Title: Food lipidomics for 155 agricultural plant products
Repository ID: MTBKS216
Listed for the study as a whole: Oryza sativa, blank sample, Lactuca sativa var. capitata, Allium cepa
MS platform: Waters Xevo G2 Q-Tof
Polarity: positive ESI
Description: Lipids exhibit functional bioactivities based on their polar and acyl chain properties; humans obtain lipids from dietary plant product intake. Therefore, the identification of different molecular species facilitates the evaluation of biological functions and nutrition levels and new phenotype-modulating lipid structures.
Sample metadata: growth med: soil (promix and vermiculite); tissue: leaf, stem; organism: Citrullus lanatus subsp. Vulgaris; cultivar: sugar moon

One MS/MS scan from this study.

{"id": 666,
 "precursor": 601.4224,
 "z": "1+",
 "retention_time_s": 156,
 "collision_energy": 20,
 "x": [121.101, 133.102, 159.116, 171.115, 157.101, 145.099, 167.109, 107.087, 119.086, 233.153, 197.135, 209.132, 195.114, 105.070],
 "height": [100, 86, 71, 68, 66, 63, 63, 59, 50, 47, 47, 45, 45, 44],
 "label": ["", "C10H13+", "C12H15+", "", "C12H13+", "", "", "C8H11+", "C9H11+", "C15H21O2+", "C15H17+", "C16H17+", "", "C8H9+"]}
Annotation: Composition C40H57O4+; not identified further. Likely class: Prenol lipids. Estimated probability 0.98.
Ranked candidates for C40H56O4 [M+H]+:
0.25 9'-cis-neoxanthin, CC(C=C=C1C(C)(C)CC(O)CC1(C)O)=CC=CC(C)=CC=CC=C(C)C=CC=C(C)C=CC12OC1(C)CC(O)CC2(C)C
0.04 CC(C=CC=C(C)C=CC1=C(C)CC(O)CC1(C)C)=CC=CC=C(C)C=CC=C(C)C=CC1=C(C)C(O)(O)C(O)CC1(C)C
0.71 none of these
